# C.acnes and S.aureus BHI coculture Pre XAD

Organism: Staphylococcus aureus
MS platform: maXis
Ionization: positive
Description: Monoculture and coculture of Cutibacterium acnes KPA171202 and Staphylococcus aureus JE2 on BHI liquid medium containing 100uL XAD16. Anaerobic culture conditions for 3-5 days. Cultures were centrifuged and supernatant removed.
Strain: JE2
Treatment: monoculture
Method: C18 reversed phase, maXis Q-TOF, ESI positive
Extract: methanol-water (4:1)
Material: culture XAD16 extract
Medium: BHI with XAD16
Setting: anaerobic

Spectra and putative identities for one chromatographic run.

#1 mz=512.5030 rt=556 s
> (102.092,5) [C5H12NO+]
> (245.115,7)
> (256.262,99) [C16H34NO+]
> (257.266,16)
> (274.272,8)
> (283.263,100) [C18H35O2+]
> (284.270,17)
> (311.290,4)
> (383.139,8)
> (512.505,47) [C32H66NO3+ (precursor)]
Result: Composition C32H66NO3+; not identified further.

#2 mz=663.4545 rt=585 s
> (383.142,11) [C22H24O4P+]
> (439.202,35) [C26H32O4P+]
> (440.207,15)
> (495.265,100) [C30H40O4P+]
> (496.267,29)
> (551.326,51) [C34H48O4P+]
> (552.332,17)
> (607.387,15)
> (608.394,11)
> (663.450,10) [C42H64O4P+ (precursor)]
Result: Level 2: Tris(2,4-di-tert-butylphenyl)phosphate | C42H63O4P | [M+H]+ | CC(C)(C)c1ccc(OP(=O)(Oc2ccc(C(C)(C)C)cc2C(C)(C)C)Oc2ccc(C(C)(C)C)cc2C(C)(C)C)c(C(C)(C)C)c1 A positional isomer or stereoisomer could give the same spectrum.

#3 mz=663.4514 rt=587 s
> (383.141,8) [C22H24O4P+]
> (439.202,38) [C26H32O4P+]
> (440.209,8)
> (495.266,100) [C30H40O4P+]
> (496.269,27)
> (497.271,7)
> (551.327,52) [C34H48O4P+]
> (552.332,21)
> (607.389,23) [C38H56O4P+ (C4H8 lost)]
> (608.391,10)
Result: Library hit: Tris(2,4-di-tert-butylphenyl)phosphate; C42H63O4P; [M+H]+; CC(C)(C)c1ccc(OP(=O)(Oc2ccc(C(C)(C)C)cc2C(C)(C)C)Oc2ccc(C(C)(C)C)cc2C(C)(C)C)c(C(C)(C)C)c1.

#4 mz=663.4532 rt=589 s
> (383.142,8) [C22H24O4P+]
> (439.204,31) [C26H32O4P+]
> (440.205,7)
> (495.268,100) [C30H40O4P+]
> (496.271,27)
> (551.329,51) [C34H48O4P+]
> (552.333,20)
> (607.392,21) [C38H56O4P+ (C4H8 lost)]
> (608.395,8)
> (663.453,6) [C42H64O4P+ (precursor)]
Result: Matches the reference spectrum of Tris(2,4-di-tert-butylphenyl)phosphate. Formula C42H63O4P, ion [M+H]+, structure CC(C)(C)c1ccc(OP(=O)(Oc2ccc(C(C)(C)C)cc2C(C)(C)C)Oc2ccc(C(C)(C)C)cc2C(C)(C)C)c(C(C)(C)C)c1.

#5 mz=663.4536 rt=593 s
> (383.142,7) [C22H24O4P+]
> (439.203,35) [C26H32O4P+]
> (440.206,8)
> (495.265,100) [C30H40O4P+]
> (496.269,31)
> (551.328,56) [C34H48O4P+]
> (552.331,20)
> (607.391,24) [C38H56O4P+ (C4H8 lost)]
> (608.395,10)
> (663.454,7) [C42H64O4P+ (precursor)]
Result: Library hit: Tris(2,4-di-tert-butylphenyl)phosphate; C42H63O4P; [M+H]+; CC(C)(C)c1ccc(OP(=O)(Oc2ccc(C(C)(C)C)cc2C(C)(C)C)Oc2ccc(C(C)(C)C)cc2C(C)(C)C)c(C(C)(C)C)c1. Regioisomers cannot be ruled out by MS2.

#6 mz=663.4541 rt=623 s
> (383.140,13) [C22H24O4P+]
> (439.202,42) [C26H32O4P+]
> (440.203,17)
> (495.264,100) [C30H40O4P+]
> (496.263,32)
> (497.273,7)
> (551.327,61) [C34H48O4P+]
> (552.328,21)
> (607.392,24) [C38H56O4P+ (C4H8 lost)]
> (608.395,7)
Result: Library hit: Tris(2,4-di-tert-butylphenyl)phosphate; C42H63O4P; [M+H]+; CC(C)(C)c1ccc(OP(=O)(Oc2ccc(C(C)(C)C)cc2C(C)(C)C)Oc2ccc(C(C)(C)C)cc2C(C)(C)C)c(C(C)(C)C)c1. No standard was run, so an isomer is possible.

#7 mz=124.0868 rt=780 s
> (97.084,4)
> (106.065,4)
> (107.060,16) [C6H7N2+ (NH3 lost)]
> (122.089,6)
> (124.087,100) [C6H10N3+ (precursor)]
Result: Likely formula C6H9N3 ([M+H]+, ion C6H10N3+).
Possible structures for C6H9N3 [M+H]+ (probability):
- benzene-1,2,4-triamine, Nc1ccc(N)c(N)c1, p=0.12
- benzene-1,3,5-triamine, Nc1cc(N)cc(N)c1, p=0.11
- benzene-1,2,3-triamine, Nc1cccc(N)c1N, p=0.06
- something else, p=0.71
